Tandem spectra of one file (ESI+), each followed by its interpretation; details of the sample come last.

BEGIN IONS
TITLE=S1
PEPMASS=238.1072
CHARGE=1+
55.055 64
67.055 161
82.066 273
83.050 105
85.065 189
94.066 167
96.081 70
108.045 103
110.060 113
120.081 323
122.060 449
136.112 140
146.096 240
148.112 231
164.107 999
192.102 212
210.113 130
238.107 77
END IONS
Ion C12H16NO4+, likely [M+H]+ of C12H15NO4; structure open. RT 1.7 min.
Fragment ions: 55.055 C4H7+; 67.055 C5H7+; 82.066 C5H8N+; 83.050 C5H7O+; 85.065 C5H9O+; 94.066 C6H8N+; 96.081 C6H10N+; 108.045 C6H6NO+; 110.060 C6H8NO+; 120.081 C8H10N+; 122.060 C7H8NO+; 136.112 C9H14N+; 146.096 C10H12N+; 148.112 C10H14N+; 164.107 C10H14NO+; 192.102 C11H14NO2+; 210.113 C11H16NO3+; 238.107 C12H16NO4+ (precursor)

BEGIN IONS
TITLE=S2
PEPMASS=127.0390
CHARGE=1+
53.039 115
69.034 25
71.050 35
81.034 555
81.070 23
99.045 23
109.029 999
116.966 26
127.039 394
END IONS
Ion formula C6H7O3+; adduct and structure open. May be an in-source fragment. RT 1.7 min.
Fragment ions: 53.039 C4H5+; 81.034 C5H5O+; 109.029 C6H5O2+; 127.039 C6H7O3+ (precursor)

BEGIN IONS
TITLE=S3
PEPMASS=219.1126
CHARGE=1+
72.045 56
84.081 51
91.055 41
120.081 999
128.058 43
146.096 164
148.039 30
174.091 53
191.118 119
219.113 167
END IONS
Ion formula C12H15N2O2+; adduct and structure open. Class: Carboxylic acids and derivatives. RT 1.7 min.
Fragment ions: 72.045 C3H6NO+; 84.081 C5H10N+; 91.055 C7H7+; 120.081 C8H10N+; 146.096 C10H12N+; 174.091 C11H12NO+; 191.118 C11H15N2O+; 219.113 C12H15N2O2+ (precursor)
Structure candidates for C12H14N2O2 [M+H]+, most likely first: Cyclo(L-Phe-Ala), CC1NC(=O)C(Cc2ccccc2)NC1=O, p=46%; not listed, p=54%

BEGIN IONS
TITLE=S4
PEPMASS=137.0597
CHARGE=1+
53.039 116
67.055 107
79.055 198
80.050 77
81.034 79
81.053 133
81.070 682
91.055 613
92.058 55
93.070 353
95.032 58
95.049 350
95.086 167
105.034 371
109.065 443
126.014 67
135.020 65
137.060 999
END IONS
Ion formula C8H9O2+; adduct and structure open. RT 1.7 min.
Fragment ions: 53.039 C4H5+; 67.055 C5H7+; 79.055 C6H7+; 81.034 C5H5O+; 81.070 C6H9+; 91.055 C7H7+; 93.070 C7H9+; 95.049 C6H7O+; 105.034 C7H5O+; 109.065 C7H9O+; 137.060 C8H9O2+ (precursor)

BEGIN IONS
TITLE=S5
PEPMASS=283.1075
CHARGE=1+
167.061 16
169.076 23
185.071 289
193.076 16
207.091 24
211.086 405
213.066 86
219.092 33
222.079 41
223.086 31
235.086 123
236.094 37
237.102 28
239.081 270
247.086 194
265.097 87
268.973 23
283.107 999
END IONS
Ion formula C16H15N2O3+; adduct and structure open. RT 1.7 min.
Fragment ions: 167.061 C11H7N2+; 169.076 C11H9N2+; 185.071 C11H9N2O+; 207.091 C14H11N2+; 211.086 C13H11N2O+; 213.066 C12H9N2O2+; 219.092 C15H11N2+; 222.079 C14H10N2O+•; 223.086 C14H11N2O+; 235.086 C15H11N2O+; 237.102 C15H13N2O+; 239.081 C14H11N2O2+; 247.086 C16H11N2O+; 265.097 C16H13N2O2+; 283.107 C16H15N2O3+ (precursor)

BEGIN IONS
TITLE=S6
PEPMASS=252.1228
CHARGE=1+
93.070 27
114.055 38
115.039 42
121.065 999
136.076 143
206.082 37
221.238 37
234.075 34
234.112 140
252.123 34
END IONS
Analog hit: 3-hydroxypentanoyl tyramine | CCC(O)CC(=O)NCCc1ccc(O)cc1 | [M+H]+ | delta +13.9793 | +O -H2. Ion C13H18NO4+, neutral C13H17NO4. Probably CH2 oxidized to a carbonyl; the site is not known. The link is tentative. RT 1.7 min.
Fragment ions: 93.070 C7H9+; 114.055 C5H8NO2+; 121.065 C8H9O+; 234.112 C13H16NO3+; 252.123 C13H18NO4+ (precursor)

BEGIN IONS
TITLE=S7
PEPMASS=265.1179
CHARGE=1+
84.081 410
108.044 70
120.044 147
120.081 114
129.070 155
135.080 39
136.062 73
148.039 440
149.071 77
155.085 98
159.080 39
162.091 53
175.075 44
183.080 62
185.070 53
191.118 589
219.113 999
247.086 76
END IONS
Ion C13H17N2O4+, likely [M+H]+ of C13H16N2O4; structure open. RT 1.7 min.
Fragment ions: 84.081 C5H10N+; 108.044 C6H6NO+; 120.044 C7H6NO+; 120.081 C8H10N+; 129.070 C10H9+; 136.062 C4H10NO4+; 148.039 C8H6NO2+; 149.071 C8H9N2O+; 155.085 C12H11+; 162.091 C10H12NO+; 175.075 C11H11O2+; 191.118 C11H15N2O+; 219.113 C12H15N2O2+

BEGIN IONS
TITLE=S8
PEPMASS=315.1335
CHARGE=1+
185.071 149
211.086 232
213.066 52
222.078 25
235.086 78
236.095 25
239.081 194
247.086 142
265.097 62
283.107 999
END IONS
Ion C17H19N2O4+, likely [M+H]+ of C17H18N2O4; structure open. RT 1.7 min.
Fragment ions: 185.071 C11H9N2O+; 211.086 C13H11N2O+; 213.066 C12H9N2O2+; 235.086 C15H11N2O+; 239.081 C14H11N2O2+; 247.086 C16H11N2O+; 265.097 C16H13N2O2+; 283.107 C16H15N2O3+
Structure candidates for C17H18N2O4 [M+H]+, most likely first: COC(CC(=O)c1nccc2c1[nH]c1ccccc12)C(O)CO (in silico), p=18%; not listed, p=82%

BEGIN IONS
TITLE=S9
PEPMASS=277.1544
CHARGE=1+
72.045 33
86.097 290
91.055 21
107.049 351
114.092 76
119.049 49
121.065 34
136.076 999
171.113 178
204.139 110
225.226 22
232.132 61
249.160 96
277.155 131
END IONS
[M+H]+, C15H20N2O3, CC(C)CC1NC(=O)C(Cc2ccc(O)cc2)NC1=O, Cyclo(Tyr-Leu) [level 2] Isomers are not excluded. RT 1.7 min.
Fragment ions: 72.045 C3H6NO+; 86.097 C5H12N+; 91.055 C7H7+; 107.049 C7H7O+; 114.092 C6H12NO+; 119.049 C8H7O+; 121.065 C8H9O+; 136.076 C8H10NO+; 171.113 C8H15N2O2+; 204.139 C13H18NO+; 249.160 C14H21N2O2+; 277.155 C15H21N2O3+ (precursor)

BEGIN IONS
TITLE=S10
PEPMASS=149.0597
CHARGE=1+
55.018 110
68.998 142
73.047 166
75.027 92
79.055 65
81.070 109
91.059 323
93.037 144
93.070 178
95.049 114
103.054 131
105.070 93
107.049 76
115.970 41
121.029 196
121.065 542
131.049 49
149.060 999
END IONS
Ion formula C9H9O2+; adduct and structure open. RT 1.7 min.
Fragment ions: 55.018 C3H3O+; 68.998 C3HO2+; 79.055 C6H7+; 93.070 C7H9+; 95.049 C6H7O+; 103.054 C8H7+; 105.070 C8H9+; 107.049 C7H7O+; 121.029 C7H5O2+; 121.065 C8H9O+; 131.049 C9H7O+; 149.060 C9H9O2+ (precursor)

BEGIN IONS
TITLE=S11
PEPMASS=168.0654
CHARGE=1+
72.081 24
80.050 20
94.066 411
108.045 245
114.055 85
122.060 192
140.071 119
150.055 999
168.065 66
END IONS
Ion formula C8H10NO3+; adduct and structure open. RT 1.8 min.
Fragment ions: 94.066 C6H8N+; 108.045 C6H6NO+; 114.055 C5H8NO2+; 122.060 C7H8NO+; 140.071 C7H10NO2+; 150.055 C8H8NO2+; 168.065 C8H10NO3+ (precursor)

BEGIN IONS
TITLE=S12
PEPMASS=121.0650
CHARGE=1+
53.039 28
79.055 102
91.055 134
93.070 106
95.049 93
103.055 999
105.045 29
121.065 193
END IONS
Ion formula C8H9O+; adduct and structure open. RT 1.8 min.
Fragment ions: 79.055 C6H7+; 91.055 C7H7+; 93.070 C7H9+; 95.049 C6H7O+; 103.055 C8H7+; 121.065 C8H9O+ (precursor)

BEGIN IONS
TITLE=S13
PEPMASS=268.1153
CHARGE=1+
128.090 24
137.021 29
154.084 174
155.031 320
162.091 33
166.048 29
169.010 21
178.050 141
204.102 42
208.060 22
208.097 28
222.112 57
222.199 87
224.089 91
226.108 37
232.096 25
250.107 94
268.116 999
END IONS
Ion C11H19NNaO5+, likely [M+Na]+ of C11H19NO5; structure open. RT 1.8 min.
Fragment ions: 137.021 C5H6NaO3+; 154.084 C6H13NNaO2+; 155.031 C5H8NaO4+; 162.091 C10H12NO+; 166.048 C6H9NNaO3+; 169.010 C5H6NaO5+; 208.097 C11H14NO3+; 224.089 C9H15NNaO4+; 226.108 C11H16NO4+; 268.116 C11H19NNaO5+ (precursor)

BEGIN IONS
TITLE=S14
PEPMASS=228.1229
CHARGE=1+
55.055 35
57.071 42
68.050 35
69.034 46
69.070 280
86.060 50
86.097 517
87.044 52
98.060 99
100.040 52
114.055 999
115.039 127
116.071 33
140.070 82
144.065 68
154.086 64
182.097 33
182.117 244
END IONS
Ion formula C11H18NO4+; adduct and structure open. Class: Carboxylic acids and derivatives. RT 1.8 min.
Fragment ions: 57.071 C4H9+; 69.034 C4H5O+; 69.070 C5H9+; 86.060 C4H8NO+; 86.097 C5H12N+; 87.044 C4H7O2+; 98.060 C5H8NO+; 100.040 C4H6NO2+; 114.055 C5H8NO2+; 115.039 C5H7O3+; 140.070 C7H10NO2+; 144.065 C6H10NO3+; 154.086 C8H12NO2+; 182.117 C10H16NO2+
Structure candidates, most likely first: CCC(C)C(C(=O)O)N1C(=O)CC(C)C1=O as [M+H]+, p=6%; CCC(C)C(NC(=O)C(C)CC(=O)O)C(=O)O as [M+H-H2O]+ (in silico), p=4%; not listed, p=90%

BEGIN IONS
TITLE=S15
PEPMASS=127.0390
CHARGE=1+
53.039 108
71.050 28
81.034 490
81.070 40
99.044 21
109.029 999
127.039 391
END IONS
Ion formula C6H7O3+; adduct and structure open. RT 1.8 min.
Fragment ions: 53.039 C4H5+; 81.034 C5H5O+; 109.029 C6H5O2+; 127.039 C6H7O3+ (precursor)

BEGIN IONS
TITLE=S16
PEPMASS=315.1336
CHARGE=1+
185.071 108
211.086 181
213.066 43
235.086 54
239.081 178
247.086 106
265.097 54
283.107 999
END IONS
Ion C17H19N2O4+, likely [M+H]+ of C17H18N2O4; structure open. RT 1.8 min.
Fragment ions: 185.071 C11H9N2O+; 211.086 C13H11N2O+; 213.066 C12H9N2O2+; 235.086 C15H11N2O+; 239.081 C14H11N2O2+; 247.086 C16H11N2O+; 265.097 C16H13N2O2+; 283.107 C16H15N2O3+
Structure candidates for C17H18N2O4 [M+H]+, most likely first: COC(CC(=O)c1nccc2c1[nH]c1ccccc12)C(O)CO (in silico), p=18%; not listed, p=82%

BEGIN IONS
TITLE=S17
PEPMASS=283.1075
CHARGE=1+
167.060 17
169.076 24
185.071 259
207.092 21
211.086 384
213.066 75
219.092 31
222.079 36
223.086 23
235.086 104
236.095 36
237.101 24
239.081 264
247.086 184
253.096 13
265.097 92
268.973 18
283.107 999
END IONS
Ion formula C16H15N2O3+; adduct and structure open. RT 1.8 min.
Fragment ions: 167.060 C11H7N2+; 169.076 C11H9N2+; 185.071 C11H9N2O+; 207.092 C14H11N2+; 211.086 C13H11N2O+; 213.066 C12H9N2O2+; 219.092 C15H11N2+; 223.086 C14H11N2O+; 235.086 C15H11N2O+; 239.081 C14H11N2O2+; 247.086 C16H11N2O+; 265.097 C16H13N2O2+; 283.107 C16H15N2O3+ (precursor)

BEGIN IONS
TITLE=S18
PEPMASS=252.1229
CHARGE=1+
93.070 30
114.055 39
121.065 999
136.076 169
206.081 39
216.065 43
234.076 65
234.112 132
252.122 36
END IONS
Ion C13H18NO4+, likely [M+H]+ of C13H17NO4; structure open. RT 1.8 min.
Fragment ions: 121.065 C8H9O+; 136.076 C8H10NO+; 234.112 C13H16NO3+; 252.122 C13H18NO4+ (precursor)
Structure candidates for C13H17NO4 [M+H]+, most likely first: 5-[2-(4-hydroxyphenyl)ethylamino]-5-oxopentanoic acid, O=C(O)CCCC(=O)NCCc1ccc(O)cc1 (in silico), p=20%; not listed, p=80%

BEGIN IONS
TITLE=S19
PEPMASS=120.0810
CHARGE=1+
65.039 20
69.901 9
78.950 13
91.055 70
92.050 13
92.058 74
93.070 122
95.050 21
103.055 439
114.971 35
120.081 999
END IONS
Ion formula C8H10N+; adduct and structure open. RT 1.8 min.
Fragment ions: 65.039 C5H5+; 91.055 C7H7+; 93.070 C7H9+; 103.055 C8H7+; 120.081 C8H10N+ (precursor)

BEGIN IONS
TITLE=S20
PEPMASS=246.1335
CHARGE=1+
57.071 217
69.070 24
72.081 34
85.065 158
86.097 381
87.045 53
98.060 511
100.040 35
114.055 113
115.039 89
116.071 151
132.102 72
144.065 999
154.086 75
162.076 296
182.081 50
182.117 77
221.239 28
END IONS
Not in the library, but it fragments like aminoadipic-acid-C8:0 (CCCCCCCC(=O)NC(CCCC(=O)O)C(=O)O) offset by -42.0470 = -C3H6. So [M+H]+ of C11H19NO5. Treat the relationship as a lead only. RT 1.8 min.
Fragment ions: 57.071 C4H9+; 85.065 C5H9O+; 98.060 C5H8NO+; 116.071 C5H10NO2+; 144.065 C6H10NO3+; 162.076 C6H12NO4+

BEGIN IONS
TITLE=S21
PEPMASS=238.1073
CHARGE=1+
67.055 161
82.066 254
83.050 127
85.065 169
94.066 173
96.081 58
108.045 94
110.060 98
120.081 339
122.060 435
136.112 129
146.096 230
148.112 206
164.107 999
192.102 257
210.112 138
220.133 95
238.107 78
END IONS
Ion C12H16NO4+, likely [M+H]+ of C12H15NO4; structure open. RT 1.9 min.
Fragment ions: 67.055 C5H7+; 82.066 C5H8N+; 83.050 C5H7O+; 85.065 C5H9O+; 94.066 C6H8N+; 96.081 C6H10N+; 108.045 C6H6NO+; 110.060 C6H8NO+; 120.081 C8H10N+; 122.060 C7H8NO+; 136.112 C9H14N+; 146.096 C10H12N+; 148.112 C10H14N+; 164.107 C10H14NO+; 192.102 C11H14NO2+; 210.112 C11H16NO3+; 238.107 C12H16NO4+ (precursor)

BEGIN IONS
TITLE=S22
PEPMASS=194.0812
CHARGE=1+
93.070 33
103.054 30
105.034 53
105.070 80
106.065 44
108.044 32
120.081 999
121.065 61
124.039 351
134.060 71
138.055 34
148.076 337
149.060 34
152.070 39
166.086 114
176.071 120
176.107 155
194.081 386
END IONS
Ion formula C10H12NO3+; adduct and structure open. RT 1.9 min.
Fragment ions: 105.034 C7H5O+; 105.070 C8H9+; 106.065 C7H8N+; 120.081 C8H10N+; 121.065 C8H9O+; 124.039 C6H6NO2+; 134.060 C8H8NO+; 148.076 C9H10NO+; 166.086 C9H12NO2+; 176.071 C10H10NO2+; 194.081 C10H12NO3+ (precursor)

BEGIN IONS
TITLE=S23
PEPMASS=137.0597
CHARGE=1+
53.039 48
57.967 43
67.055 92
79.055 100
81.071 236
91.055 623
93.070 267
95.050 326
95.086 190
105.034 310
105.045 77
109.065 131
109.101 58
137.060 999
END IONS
Ion formula C8H9O2+; adduct and structure open. RT 1.9 min.
Fragment ions: 53.039 C4H5+; 67.055 C5H7+; 79.055 C6H7+; 81.071 C6H9+; 91.055 C7H7+; 93.070 C7H9+; 95.050 C6H7O+; 105.034 C7H5O+; 109.065 C7H9O+; 137.060 C8H9O2+ (precursor)

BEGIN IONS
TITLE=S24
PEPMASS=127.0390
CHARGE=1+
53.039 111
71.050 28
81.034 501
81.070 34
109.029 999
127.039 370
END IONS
Ion formula C6H7O3+; adduct and structure open. RT 1.9 min.
Fragment ions: 53.039 C4H5+; 81.034 C5H5O+; 109.029 C6H5O2+; 127.039 C6H7O3+ (precursor)

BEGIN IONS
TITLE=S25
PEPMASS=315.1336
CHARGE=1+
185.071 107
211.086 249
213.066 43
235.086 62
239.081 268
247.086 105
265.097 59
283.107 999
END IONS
Ion C17H19N2O4+, likely [M+H]+ of C17H18N2O4; structure open. Class: Harmala alkaloids. RT 1.9 min.
Fragment ions: 185.071 C11H9N2O+; 211.086 C13H11N2O+; 213.066 C12H9N2O2+; 235.086 C15H11N2O+; 239.081 C14H11N2O2+; 247.086 C16H11N2O+; 265.097 C16H13N2O2+; 283.107 C16H15N2O3+
Structure candidates for C17H18N2O4 [M+H]+, most likely first: COC(CC(=O)c1nccc2c1[nH]c1ccccc12)C(O)CO (in silico), p=18%; not listed, p=82%

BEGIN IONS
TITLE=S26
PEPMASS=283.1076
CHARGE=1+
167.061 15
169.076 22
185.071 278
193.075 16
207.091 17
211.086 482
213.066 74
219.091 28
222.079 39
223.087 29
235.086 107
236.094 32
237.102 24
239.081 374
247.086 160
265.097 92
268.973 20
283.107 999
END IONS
Ion formula C16H15N2O3+; adduct and structure open. RT 1.9 min.
Fragment ions: 169.076 C11H9N2+; 185.071 C11H9N2O+; 211.086 C13H11N2O+; 213.066 C12H9N2O2+; 219.091 C15H11N2+; 223.087 C14H11N2O+; 235.086 C15H11N2O+; 237.102 C15H13N2O+; 239.081 C14H11N2O2+; 247.086 C16H11N2O+; 265.097 C16H13N2O2+; 283.107 C16H15N2O3+ (precursor)

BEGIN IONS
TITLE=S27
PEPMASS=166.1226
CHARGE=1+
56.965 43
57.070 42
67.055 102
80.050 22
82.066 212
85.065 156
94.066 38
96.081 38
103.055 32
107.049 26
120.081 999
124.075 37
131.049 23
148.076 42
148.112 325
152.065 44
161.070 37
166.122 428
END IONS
Ion formula C10H16NO+; adduct and structure open. RT 1.9 min.
Fragment ions: 57.070 C4H9+; 67.055 C5H7+; 82.066 C5H8N+; 85.065 C5H9O+; 120.081 C8H10N+; 148.112 C10H14N+; 166.122 C10H16NO+ (precursor)

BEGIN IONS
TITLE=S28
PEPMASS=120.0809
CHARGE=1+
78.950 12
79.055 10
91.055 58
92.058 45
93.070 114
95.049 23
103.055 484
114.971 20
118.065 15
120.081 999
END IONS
Ion formula C8H10N+; adduct and structure open. RT 1.9 min.
Fragment ions: 91.055 C7H7+; 93.070 C7H9+; 103.055 C8H7+; 120.081 C8H10N+ (precursor)

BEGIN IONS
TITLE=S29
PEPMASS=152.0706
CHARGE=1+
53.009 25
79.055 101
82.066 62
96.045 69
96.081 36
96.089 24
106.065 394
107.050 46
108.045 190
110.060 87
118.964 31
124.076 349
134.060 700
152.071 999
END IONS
Ion formula C8H10NO2+; adduct and structure open. RT 1.9 min.
Fragment ions: 79.055 C6H7+; 82.066 C5H8N+; 96.045 C5H6NO+; 96.081 C6H10N+; 106.065 C7H8N+; 107.050 C7H7O+; 108.045 C6H6NO+; 110.060 C6H8NO+; 124.076 C7H10NO+; 134.060 C8H8NO+; 152.071 C8H10NO2+ (precursor)

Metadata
Listed for the study as a whole: Botrytis cinerea, Bacillus subtilis
Acquired on: Q Exactive HF
Study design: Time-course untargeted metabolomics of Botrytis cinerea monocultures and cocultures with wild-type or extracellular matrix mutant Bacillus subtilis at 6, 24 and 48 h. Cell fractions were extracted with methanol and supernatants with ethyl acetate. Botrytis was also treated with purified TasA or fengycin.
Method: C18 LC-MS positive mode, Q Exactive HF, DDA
Project: Botrytis-Bacillus - Interaction
Keywords: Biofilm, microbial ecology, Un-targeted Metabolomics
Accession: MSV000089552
